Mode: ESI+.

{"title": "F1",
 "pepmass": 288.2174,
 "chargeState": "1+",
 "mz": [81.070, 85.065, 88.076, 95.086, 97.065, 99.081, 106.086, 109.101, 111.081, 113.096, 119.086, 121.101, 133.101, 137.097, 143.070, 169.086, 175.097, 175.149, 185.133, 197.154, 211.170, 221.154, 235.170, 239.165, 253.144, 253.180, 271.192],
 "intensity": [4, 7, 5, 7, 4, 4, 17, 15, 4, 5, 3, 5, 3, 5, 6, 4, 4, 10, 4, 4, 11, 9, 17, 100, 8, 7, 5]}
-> Fragment formulas: 239.165 C14H23O3+, 235.170 C15H23O2+. Ion formula C15H30NO4+; adduct and structure open. Retention 9.0 min.

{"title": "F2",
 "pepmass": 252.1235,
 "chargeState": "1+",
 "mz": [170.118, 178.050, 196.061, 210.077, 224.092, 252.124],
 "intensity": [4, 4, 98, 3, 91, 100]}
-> Peaks explained: 224.092 C11H14NO4+, 196.061 C9H10NO4+, 178.050 C9H8NO3+. Ion formula C13H18NO4+; adduct and structure open. Retention 9.0 min.

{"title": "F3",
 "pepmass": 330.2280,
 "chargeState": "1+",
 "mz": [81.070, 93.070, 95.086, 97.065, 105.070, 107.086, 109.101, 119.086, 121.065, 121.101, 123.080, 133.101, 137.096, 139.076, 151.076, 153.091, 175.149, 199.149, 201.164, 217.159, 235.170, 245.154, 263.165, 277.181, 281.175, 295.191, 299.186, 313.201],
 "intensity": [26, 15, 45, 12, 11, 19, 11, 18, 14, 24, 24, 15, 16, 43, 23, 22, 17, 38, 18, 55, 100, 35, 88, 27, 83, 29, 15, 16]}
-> Assigned ions: 281.175 C16H25O4+, 263.165 C16H23O3+, 235.170 C15H23O2+, 217.159 C15H21O+. Ion formula C17H32NO5+; adduct and structure open. Retention 9.0 min.

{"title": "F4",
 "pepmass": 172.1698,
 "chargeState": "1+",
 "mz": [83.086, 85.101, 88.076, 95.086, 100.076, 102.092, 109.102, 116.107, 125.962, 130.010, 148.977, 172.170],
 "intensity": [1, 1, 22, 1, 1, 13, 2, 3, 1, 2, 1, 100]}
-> Assigned ions: 116.107 C6H14NO+, 109.102 C8H13+, 102.092 C5H12NO+, 88.076 C4H10NO+. Likely formula C10H21NO ([M+H]+, ion C10H22NO+). Retention 9.1 min.
Ranked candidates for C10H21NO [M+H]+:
  Decanamide, CCCCCCCCCC(N)=O (20%)
  not listed (80%)

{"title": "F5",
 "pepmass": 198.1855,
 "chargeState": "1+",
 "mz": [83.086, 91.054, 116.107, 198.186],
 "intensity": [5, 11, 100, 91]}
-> Assigned ions: 116.107 C6H14NO+, 91.054 C7H7+, 83.086 C6H11+. Likely formula C12H23NO ([M+H]+, ion C12H24NO+). Retention 9.1 min.
Ranked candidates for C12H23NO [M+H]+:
  N-cyclohexylhexanamide, CCCCCC(=O)NC1CCCCC1 (23%)
  not listed (77%)

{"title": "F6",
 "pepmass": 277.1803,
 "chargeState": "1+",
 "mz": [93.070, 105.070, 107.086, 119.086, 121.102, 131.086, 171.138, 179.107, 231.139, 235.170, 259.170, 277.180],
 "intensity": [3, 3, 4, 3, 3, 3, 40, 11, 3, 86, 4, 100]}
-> Main product ions: 259.170 C17H23O2+, 235.170 C15H23O2+, 179.107 C11H15O2+, 171.138 C10H19O2+, 121.102 C9H13+, 107.086 C8H11+. Ion formula C17H25O3+; adduct and structure open. Retention 9.1 min.

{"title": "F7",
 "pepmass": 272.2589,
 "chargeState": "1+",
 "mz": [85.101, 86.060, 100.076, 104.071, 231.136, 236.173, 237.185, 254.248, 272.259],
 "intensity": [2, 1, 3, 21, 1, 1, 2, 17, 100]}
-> Assigned ions: 254.248 C16H32NO+, 104.071 C4H10NO2+. Likely formula C16H33NO2 ([M+H]+, ion C16H34NO2+). Retention 9.1 min.

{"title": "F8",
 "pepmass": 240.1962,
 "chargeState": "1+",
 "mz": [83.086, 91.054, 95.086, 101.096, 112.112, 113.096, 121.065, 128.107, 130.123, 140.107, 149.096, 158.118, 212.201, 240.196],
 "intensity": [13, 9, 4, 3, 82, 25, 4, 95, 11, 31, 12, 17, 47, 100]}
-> Fragment formulas: 212.201 C13H26NO+, 128.107 C7H14NO+, 112.112 C7H14N+. Ion formula C14H26NO2+; adduct and structure open. Retention 9.1 min.

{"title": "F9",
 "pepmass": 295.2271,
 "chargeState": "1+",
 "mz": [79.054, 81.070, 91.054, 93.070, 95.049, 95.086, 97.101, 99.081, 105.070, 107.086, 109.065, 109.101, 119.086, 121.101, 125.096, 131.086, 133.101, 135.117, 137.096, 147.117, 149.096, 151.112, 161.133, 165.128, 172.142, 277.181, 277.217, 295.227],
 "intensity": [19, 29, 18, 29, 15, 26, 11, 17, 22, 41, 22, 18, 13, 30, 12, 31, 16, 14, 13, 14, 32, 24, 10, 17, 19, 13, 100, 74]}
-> Peaks explained: 277.217 C18H29O2+, 149.096 C10H13O+, 131.086 C10H11+, 107.086 C8H11+. Ion formula C18H31O3+; adduct and structure open. Retention 9.2 min.

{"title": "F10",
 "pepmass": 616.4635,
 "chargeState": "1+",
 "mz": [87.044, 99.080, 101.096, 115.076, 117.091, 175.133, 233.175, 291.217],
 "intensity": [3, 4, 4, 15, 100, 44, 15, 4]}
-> Peaks explained: 175.133 C9H19O3+, 117.091 C6H13O2+, 115.076 C6H11O2+. [M+NH4]+ of C30H62O11: PPG (10), CC(O)COC(C)COC(C)COC(C)COC(C)COC(C)COC(C)COC(C)COC(C)COC(C)CO, or an isomer much like it. Retention 9.2 min.
Ranked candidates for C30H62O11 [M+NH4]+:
  PPG (10), CC(O)COC(C)COC(C)COC(C)COC(C)COC(C)COC(C)COC(C)COC(C)COC(C)CO (48%)
  CC(O)COC(C)COC(C)COC(C)COC(C)COCC(C)OCC(C)OCC(C)OCC(C)OCC(C)O (10%)
  not listed (42%)

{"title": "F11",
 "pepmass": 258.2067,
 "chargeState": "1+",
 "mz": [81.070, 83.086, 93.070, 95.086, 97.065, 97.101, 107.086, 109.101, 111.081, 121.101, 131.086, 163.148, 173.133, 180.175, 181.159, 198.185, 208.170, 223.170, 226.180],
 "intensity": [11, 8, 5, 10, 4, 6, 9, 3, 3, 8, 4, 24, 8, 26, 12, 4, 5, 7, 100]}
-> Peaks explained: 226.180 C13H24NO2+, 180.175 C12H22N+, 163.148 C12H19+. Ion formula C14H28NO3+; adduct and structure open. Class: Fatty Acyls. Retention 9.2 min.

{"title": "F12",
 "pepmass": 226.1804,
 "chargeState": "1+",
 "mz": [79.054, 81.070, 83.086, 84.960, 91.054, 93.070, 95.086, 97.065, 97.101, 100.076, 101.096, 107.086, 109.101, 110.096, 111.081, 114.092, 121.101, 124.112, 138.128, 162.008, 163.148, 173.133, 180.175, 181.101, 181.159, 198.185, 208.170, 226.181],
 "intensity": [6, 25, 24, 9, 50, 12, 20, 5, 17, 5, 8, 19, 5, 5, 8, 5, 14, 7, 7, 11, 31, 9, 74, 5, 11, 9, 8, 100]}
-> Peaks explained: 180.175 C12H22N+, 163.148 C12H19+, 91.054 C7H7+. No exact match. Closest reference: Brassylic acid, O=C(O)CCCCCCCCCCCC(=O)O ([M+H-H2O]+ 227.1642), shifted by -0.9840 (+HN -O). That gives C13H24NO2+. The formula is firmer than the structure. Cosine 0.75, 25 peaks. May be an in-source fragment of F11. Retention 9.2 min.

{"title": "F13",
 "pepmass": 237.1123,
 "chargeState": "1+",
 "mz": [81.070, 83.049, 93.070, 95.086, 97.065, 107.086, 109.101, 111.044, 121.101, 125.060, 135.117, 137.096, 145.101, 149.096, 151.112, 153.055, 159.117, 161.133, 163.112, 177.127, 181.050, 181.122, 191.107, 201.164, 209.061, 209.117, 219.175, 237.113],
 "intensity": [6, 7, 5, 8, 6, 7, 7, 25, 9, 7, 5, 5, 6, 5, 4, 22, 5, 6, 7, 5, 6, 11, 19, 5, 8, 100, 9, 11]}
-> Main product ions: 209.117 C12H17O3+, 153.055 C8H9O3+, 111.044 C6H7O2+. Ion formula C13H17O4+; adduct and structure open. Retention 9.3 min.

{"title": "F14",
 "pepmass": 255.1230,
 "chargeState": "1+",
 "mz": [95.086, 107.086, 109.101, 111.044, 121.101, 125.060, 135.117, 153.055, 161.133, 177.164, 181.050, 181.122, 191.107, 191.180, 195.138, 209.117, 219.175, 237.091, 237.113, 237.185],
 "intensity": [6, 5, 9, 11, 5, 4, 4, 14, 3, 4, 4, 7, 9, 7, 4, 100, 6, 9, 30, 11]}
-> Fragments: 237.113 C13H17O4+, 209.117 C12H17O3+, 191.107 C12H15O2+, 153.055 C8H9O3+, 111.044 C6H7O2+, 109.101 C8H13+. Likely formula C13H18O5 ([M+H]+, ion C13H19O5+). Retention 9.3 min.

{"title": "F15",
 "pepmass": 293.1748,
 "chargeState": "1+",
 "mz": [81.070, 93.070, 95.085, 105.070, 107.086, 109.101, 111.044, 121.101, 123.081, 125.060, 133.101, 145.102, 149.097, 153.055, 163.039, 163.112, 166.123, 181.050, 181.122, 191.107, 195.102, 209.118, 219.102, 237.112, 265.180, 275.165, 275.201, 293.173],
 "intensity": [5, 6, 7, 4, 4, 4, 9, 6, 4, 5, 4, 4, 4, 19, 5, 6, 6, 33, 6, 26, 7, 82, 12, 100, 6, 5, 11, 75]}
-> No confident match or formula. Retention 9.3 min.

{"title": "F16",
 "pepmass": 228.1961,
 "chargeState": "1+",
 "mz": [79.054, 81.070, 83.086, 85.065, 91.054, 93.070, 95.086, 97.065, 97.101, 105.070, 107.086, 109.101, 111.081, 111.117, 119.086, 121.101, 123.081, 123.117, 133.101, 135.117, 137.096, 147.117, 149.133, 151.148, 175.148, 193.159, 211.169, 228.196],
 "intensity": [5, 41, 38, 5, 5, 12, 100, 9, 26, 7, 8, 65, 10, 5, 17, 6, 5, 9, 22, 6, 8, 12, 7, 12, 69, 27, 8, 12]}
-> Fragments: 175.148 C13H19+, 95.086 C7H11+. Ion formula C13H26NO2+; adduct and structure open. Class: Fatty Acyls. Retention 9.4 min.

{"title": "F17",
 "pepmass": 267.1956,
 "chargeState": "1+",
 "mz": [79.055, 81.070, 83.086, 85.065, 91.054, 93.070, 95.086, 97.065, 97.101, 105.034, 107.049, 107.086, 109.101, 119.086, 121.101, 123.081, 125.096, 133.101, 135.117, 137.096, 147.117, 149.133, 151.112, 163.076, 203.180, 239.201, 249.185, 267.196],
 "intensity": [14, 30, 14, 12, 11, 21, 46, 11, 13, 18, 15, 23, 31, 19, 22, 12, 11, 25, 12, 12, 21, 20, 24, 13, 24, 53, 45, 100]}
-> Peaks explained: 249.185 C16H25O2+, 239.201 C15H27O2+, 109.101 C8H13+, 95.086 C7H11+. Ion formula C16H27O3+; adduct and structure open. Retention 9.5 min.

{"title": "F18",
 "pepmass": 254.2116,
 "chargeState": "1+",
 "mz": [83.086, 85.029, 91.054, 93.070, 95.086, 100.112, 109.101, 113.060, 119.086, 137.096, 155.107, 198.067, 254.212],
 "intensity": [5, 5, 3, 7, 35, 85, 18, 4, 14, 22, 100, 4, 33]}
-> Main product ions: 155.107 C9H15O2+, 100.112 C6H14N+, 95.086 C7H11+. Ion formula C15H28NO2+; adduct and structure open. Retention 9.5 min.

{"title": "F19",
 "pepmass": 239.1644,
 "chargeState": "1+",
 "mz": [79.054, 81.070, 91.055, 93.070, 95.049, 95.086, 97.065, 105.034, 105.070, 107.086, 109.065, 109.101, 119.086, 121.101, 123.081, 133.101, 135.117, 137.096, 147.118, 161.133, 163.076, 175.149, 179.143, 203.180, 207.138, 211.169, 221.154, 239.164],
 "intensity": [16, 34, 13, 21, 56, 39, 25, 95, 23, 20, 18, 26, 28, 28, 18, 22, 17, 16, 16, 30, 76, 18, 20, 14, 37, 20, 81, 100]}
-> Main product ions: 221.154 C14H21O2+, 105.034 C7H5O+, 95.086 C7H11+, 95.049 C6H7O+. Likely formula C14H22O3 ([M+H]+, ion C14H23O3+). Retention 9.5 min.

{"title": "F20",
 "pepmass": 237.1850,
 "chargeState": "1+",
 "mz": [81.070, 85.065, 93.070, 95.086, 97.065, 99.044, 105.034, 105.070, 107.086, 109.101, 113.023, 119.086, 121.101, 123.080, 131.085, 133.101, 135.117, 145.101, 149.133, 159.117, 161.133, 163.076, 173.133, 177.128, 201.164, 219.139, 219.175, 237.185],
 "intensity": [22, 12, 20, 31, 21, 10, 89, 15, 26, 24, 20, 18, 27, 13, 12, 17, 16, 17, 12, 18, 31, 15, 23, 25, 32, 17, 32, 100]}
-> Peaks explained: 219.175 C15H23O+, 201.164 C15H21+, 161.133 C12H17+, 105.034 C7H5O+. Ion formula C15H25O2+; adduct and structure open. Retention 9.5 min.

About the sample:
Source given for the study: environmental samples
Instrument: Q Exactive
Material: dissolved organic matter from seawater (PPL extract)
Extract: solid phase extraction (PPL), methanol
Method: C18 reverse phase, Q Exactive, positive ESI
Study: Lab ETNP 2017 and 2018
